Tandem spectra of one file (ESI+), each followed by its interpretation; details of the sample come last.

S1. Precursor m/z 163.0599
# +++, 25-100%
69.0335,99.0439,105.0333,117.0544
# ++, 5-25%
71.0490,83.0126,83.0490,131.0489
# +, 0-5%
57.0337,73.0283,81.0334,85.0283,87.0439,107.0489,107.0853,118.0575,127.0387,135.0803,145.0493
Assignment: Ion formula C6H11O5+; adduct and structure open. Retention 3 s.
Annotated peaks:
  69.0335: C4H5O+ loss of C2H6O4
  71.0490: C4H7O+ loss of C2H4O4
  73.0283: C3H5O2+ loss of C3H6O3
  81.0334: C5H5O+ loss of CH6O4
  83.0126: C4H3O2+ loss of C2H8O3
  83.0490: C5H7O+ loss of CH4O4
  87.0439: C4H7O2+ loss of C2H4O3
  99.0439: C5H7O2+ loss of CH2O2 + H2O
  117.0544: C5H9O3+ loss of CH2O2
  127.0387: C6H7O3+ loss of 2 H2O

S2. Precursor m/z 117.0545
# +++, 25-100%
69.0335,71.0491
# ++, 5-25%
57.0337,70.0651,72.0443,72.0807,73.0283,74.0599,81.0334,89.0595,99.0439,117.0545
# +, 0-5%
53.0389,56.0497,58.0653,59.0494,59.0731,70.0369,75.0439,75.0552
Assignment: Ion formula C5H9O3+; adduct and structure open. May be an in-source fragment of S1. Retention 3 s.
Annotated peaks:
  57.0337: C3H5O+ loss of C2H4O2
  69.0335: C4H5O+ loss of CH4O2
  71.0491: C4H7O+ loss of CH2O2
  73.0283: C3H5O2+ loss of C2H4O
  75.0439: C3H7O2+ loss of C2H2O
  81.0334: C5H5O+ loss of 2 H2O
  89.0595: C4H9O2+ loss of CO
  99.0439: C5H7O2+ loss of H2O
  117.0545: C5H9O3+ precursor

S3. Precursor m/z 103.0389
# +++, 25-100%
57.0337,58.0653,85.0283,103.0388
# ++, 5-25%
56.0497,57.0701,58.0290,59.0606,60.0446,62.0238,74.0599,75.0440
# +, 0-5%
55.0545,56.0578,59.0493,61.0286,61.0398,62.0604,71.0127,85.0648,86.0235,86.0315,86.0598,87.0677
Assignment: Ion formula C4H7O3+; adduct and structure open. Another ion of the same compound would help confirm this. Retention 9 s.
Annotated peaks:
  57.0337: C3H5O+ loss of CH2O2
  75.0440: C3H7O2+ loss of CO
  85.0283: C4H5O2+ loss of H2O
  103.0388: C4H7O3+ precursor

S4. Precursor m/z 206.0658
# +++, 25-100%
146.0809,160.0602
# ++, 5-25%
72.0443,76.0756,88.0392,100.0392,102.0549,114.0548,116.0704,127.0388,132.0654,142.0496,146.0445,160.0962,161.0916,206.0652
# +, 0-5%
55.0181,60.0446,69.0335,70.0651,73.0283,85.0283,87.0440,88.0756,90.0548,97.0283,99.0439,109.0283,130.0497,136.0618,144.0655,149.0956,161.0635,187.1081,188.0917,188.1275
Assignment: Ion C7H12NO6+, likely [M+H]+ of C7H11NO6; structure open. Class: Carboxylic acids and derivatives. Retention 22 s.
Annotated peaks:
  55.0181: C3H3O+
  72.0443: C3H6NO+
  76.0756: C3H10NO+
  88.0392: C3H6NO2+
  97.0283: C5H5O2+
  100.0392: C4H6NO2+
  102.0549: C4H8NO2+
  114.0548: C5H8NO2+ loss of C2H4O4
  116.0704: C5H10NO2+ loss of C2H2O4
  127.0388: C6H7O3+ loss of CH5NO3
  132.0654: C5H10NO3+ loss of C2H2O3
  142.0496: C6H8NO3+ loss of CH2O2 + H2O
  146.0445: C5H8NO4+ loss of C2H4O2
  160.0602: C6H10NO4+ loss of CH2O2
  206.0652: C7H12NO6+ precursor
Ranked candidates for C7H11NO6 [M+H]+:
  0.21 2-[bis(carboxymethyl)amino]propanoic acid, CC(C(=O)O)N(CC(=O)O)CC(=O)O
  0.10 N-(2-Carboxyethyl)iminodiacetic acid, O=C(O)CCN(CC(=O)O)CC(=O)O
  0.69 not listed

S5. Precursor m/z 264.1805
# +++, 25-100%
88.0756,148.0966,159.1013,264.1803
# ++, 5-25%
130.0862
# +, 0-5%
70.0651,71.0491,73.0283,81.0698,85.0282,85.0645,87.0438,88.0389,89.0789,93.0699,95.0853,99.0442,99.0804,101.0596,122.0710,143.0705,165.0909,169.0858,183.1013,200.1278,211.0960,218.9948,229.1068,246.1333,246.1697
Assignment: Tentative composition C12H26NO5+. Retention 27 s.
Annotated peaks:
  88.0756: C4H10NO+
  130.0862: C6H12NO2+
  148.0966: C6H14NO3+
  159.1013: C8H15O3+
  264.1803: C12H26NO5+ precursor

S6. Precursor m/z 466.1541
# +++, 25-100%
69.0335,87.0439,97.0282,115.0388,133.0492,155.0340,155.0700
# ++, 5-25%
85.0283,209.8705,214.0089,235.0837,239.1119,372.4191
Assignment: Ion C18H28NO13+, likely [M+NH4]+ of C18H24O13; structure open. Retention 50 s.
Annotated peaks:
  69.0335: C4H5O+
  85.0283: C4H5O2+
  87.0439: C4H7O2+
  97.0282: C5H5O2+
  115.0388: C5H7O3+
  133.0492: C5H9O4+
  155.0340: C7H7O4+
  155.0700: C8H11O3+
  235.0837: C12H13NO4+•
  239.1119: C9H19O7+
Ranked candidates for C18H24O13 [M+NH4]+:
  0.13 O=C(OC1OC(COC2OCC(O)(CO)C2O)C(O)C(O)C1O)c1ccc(O)c(O)c1
  0.04 O=C(O)c1ccc(O)c(OC2OC(COC3OCC(O)(CO)C3O)C(O)C(O)C2O)c1 (in silico)
  0.04 O=C(O)c1ccc(OC2OC(COC3OCC(O)(CO)C3O)C(O)C(O)C2O)c(O)c1 (in silico)
  0.79 not listed

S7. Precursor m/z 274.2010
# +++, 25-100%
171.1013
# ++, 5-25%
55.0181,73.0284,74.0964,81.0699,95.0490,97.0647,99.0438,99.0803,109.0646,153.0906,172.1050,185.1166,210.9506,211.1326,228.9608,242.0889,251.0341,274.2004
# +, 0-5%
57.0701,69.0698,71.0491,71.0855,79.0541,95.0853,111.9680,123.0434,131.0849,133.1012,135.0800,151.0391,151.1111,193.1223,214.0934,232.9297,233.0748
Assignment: Ion C14H28NO4+, likely [M+NH4]+ of C14H24O4; structure open. Retention 104 s.
Annotated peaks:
  55.0181: C3H3O+
  73.0284: C3H5O2+
  81.0699: C6H9+
  95.0490: C6H7O+
  97.0647: C6H9O+
  99.0438: C5H7O2+
  99.0803: C6H11O+
  109.0646: C7H9O+
  171.1013: C9H15O3+
  185.1166: C10H17O3+ loss of C4H11NO
  211.1326: C12H19O3+ loss of C2H9NO
  274.2004: C14H28NO4+ precursor

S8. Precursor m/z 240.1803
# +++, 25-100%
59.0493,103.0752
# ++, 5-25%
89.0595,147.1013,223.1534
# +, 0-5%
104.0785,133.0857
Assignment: C10H22O5, seen as [M+NH4]+; assigned to Tetraglyme, COCCOCCOCCOCCOC. Class: Organooxygen compounds. Retention 147 s.
Annotated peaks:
  59.0493: C3H7O+
  89.0595: C4H9O2+ (*COCCOC)
  103.0752: C5H11O2+ (*CCOCCOC)
  147.1013: C7H15O3+ (*CCOCCOCCOC)
  223.1534: C10H23O5+ loss of NH3
Ranked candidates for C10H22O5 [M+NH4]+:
  0.99 Tetraglyme, COCCOCCOCCOCCOC
  0.01 not listed

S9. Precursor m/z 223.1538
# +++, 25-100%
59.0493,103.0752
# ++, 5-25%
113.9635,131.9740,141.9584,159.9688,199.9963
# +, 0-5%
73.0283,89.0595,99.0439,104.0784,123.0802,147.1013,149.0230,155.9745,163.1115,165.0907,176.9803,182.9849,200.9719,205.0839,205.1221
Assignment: Ion C10H23O5+, likely [M+H]+ of C10H22O5; structure open. Retention 148 s.
Annotated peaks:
  59.0493: C3H7O+
  89.0595: C4H9O2+
  103.0752: C5H11O2+
  147.1013: C7H15O3+ loss of C3H8O2
Ranked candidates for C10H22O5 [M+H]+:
  0.14 Tetraglyme, COCCOCCOCCOCCOC
  0.86 not listed

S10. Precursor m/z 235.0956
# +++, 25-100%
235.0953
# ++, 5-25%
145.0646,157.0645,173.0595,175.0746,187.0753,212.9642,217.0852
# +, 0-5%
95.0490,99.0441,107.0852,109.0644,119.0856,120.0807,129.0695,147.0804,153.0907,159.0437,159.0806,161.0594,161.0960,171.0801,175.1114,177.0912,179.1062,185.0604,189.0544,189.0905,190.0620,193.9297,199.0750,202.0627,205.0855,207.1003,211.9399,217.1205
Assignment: C13H15O4+ fits the precursor and fragments; [M+H]+ of C13H14O4. Structure not assigned. Retention 156 s.
Annotated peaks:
  95.0490: C6H7O+
  99.0441: C5H7O2+
  107.0852: C8H11+
  109.0644: C7H9O+
  119.0856: C9H11+
  129.0695: C10H9+
  145.0646: C10H9O+ loss of C3H6O3
  147.0804: C10H11O+ loss of C3H4O3
  153.0907: C9H13O2+ loss of C4H2O2
  157.0645: C11H9O+ loss of C2H6O3
  159.0437: C10H7O2+ loss of C3H8O2
  159.0806: C11H11O+ loss of C2H4O3
  161.0594: C10H9O2+ loss of C3H6O2
  161.0960: C11H13O+ loss of C2H2O3
  171.0801: C12H11O+ loss of CH2O2 + H2O
  173.0595: C11H9O2+ loss of C2H6O2
  175.0746: C11H11O2+ loss of C2H4O2
  177.0912: C11H13O2+ loss of C2H2O2
  179.1062: C11H15O2+ loss of C2O2
  187.0753: C12H11O2+ loss of CH4O2
  189.0544: C11H9O3+ loss of C2H6O
  189.0905: C12H13O2+ loss of CH2O2
  190.0620: C11H10O3+•
  199.0750: C13H11O2+ loss of 2 H2O
  202.0627: C12H10O3+•
  205.0855: C12H13O3+ loss of CH2O
  207.1003: C12H15O3+ loss of CO
  217.0852: C13H13O3+ loss of H2O
  235.0953: C13H15O4+ precursor

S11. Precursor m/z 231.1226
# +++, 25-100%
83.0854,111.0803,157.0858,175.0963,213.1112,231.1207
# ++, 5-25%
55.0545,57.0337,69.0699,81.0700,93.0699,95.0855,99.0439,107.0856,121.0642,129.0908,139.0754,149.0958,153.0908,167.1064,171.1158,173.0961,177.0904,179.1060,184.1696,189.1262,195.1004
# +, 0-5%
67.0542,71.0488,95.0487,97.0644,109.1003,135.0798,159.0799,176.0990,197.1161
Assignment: Unknown. Retention 158 s.

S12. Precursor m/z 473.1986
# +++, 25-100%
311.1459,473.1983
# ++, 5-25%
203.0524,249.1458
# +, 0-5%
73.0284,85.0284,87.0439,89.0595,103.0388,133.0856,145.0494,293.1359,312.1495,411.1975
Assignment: Ion C20H34NaO11+, likely [M+Na]+ of C20H34O11; structure open. Retention 195 s.
Annotated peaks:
  73.0284: C3H5O2+
  89.0595: C4H9O2+
  103.0388: C4H7O3+
  133.0856: C6H13O3+
  203.0524: C6H12NaO6+
  249.1458: C13H22NaO3+
  293.1359: C14H22NaO5+
  311.1459: C14H24NaO6+
  411.1975: C19H32NaO8+ loss of CH2O3
  473.1983: C20H34NaO11+ precursor
Ranked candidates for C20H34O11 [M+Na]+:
  0.10 CC(CC=CCC(C)C(CC(=O)O)OC1OC(CO)C(O)C(O)C1O)C(O)CC(=O)O
  0.90 not listed

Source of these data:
Source given for the study: built environment
Mass spectrometer: Q Exactive
Study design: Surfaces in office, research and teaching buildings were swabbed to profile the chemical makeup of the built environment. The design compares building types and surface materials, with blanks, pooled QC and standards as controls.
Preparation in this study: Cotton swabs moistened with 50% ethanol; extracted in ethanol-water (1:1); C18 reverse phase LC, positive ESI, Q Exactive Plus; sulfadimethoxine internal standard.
Method: C18 positive ESI Q Exactive Plus
Extract: 50% ethanol
Setting: research building
Material: leather surface swab
Surface location: couch_Rarmrest
Data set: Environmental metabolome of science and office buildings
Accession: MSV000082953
